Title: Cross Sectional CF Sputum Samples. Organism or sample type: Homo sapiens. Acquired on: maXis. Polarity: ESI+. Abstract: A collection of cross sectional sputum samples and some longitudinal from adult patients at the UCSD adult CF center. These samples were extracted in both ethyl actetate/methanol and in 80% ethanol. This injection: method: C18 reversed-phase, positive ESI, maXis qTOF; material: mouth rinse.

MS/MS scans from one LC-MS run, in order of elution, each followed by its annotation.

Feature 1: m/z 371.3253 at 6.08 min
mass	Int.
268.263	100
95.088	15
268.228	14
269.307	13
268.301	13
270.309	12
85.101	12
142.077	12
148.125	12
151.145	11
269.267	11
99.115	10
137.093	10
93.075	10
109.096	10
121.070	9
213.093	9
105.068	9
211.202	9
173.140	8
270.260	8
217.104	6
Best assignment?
The ion is C21H43N2O3+. (p = 0.93).
Annotated peaks: 268.301 C18H38N+; 268.263 C17H34NO+; 268.228 C16H30NO2+; 148.125 C11H16+•; 142.077 C11H10+•; 85.101 C6H13+

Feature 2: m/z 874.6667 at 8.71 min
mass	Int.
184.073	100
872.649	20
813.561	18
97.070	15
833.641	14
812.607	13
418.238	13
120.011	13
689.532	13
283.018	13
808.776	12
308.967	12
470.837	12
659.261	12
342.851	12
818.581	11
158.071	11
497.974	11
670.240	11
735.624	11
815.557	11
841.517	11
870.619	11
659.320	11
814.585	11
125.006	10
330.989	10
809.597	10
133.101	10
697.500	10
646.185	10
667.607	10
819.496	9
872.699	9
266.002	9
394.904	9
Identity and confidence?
Level 3: PC O-44:7 | C52H92NO7P | [M+H]+.
Annotated peaks: 833.641 C50H90O7P+; 814.585 C49H83O7P+•; 812.607 C50H85O6P+•; 418.238 C27H32NO3+; 133.101 C10H13+

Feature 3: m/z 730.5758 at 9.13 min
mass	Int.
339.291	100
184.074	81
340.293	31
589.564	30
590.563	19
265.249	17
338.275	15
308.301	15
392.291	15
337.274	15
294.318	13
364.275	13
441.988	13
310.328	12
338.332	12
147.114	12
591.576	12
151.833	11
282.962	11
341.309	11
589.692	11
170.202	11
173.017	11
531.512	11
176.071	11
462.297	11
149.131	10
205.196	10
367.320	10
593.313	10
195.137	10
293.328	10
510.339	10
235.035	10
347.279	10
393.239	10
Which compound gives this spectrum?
The ion is C41H81NO7P+. Class: Glycerophospholipids. (p = 0.95).
Annotated peaks: 590.563 C35H77NO3P+; 589.564 C36H78O3P+; 531.512 C36H67O2+; 462.297 C23H45NO6P+; 393.239 C19H38O6P+; 392.291 C20H43NO4P+; 367.320 C23H43O3+; 341.309 C24H39N+•; 339.291 C21H39O3+; 337.274 C21H37O3+; 205.196 C15H25+; 195.137 C12H19O2+; 176.071 C10H10NO2+

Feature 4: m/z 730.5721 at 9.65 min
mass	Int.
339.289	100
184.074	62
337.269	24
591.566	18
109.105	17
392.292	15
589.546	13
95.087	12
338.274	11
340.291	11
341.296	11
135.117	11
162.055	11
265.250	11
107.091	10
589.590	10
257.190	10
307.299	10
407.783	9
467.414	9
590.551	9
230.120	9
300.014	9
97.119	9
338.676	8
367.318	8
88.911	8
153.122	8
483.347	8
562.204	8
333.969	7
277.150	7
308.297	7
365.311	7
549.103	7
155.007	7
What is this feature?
The ion is C41H81NO7P+. Class: Glycerophospholipids. (p = 0.98).
Annotated peaks: 590.551 C38H72NO3+; 589.590 C40H77O2+; 367.318 C23H43O3+; 339.289 C21H39O3+; 308.297 C20H38NO+; 307.299 C21H39O+; 257.190 C18H25O+; 162.055 C9H8NO2+; 135.117 C10H15+
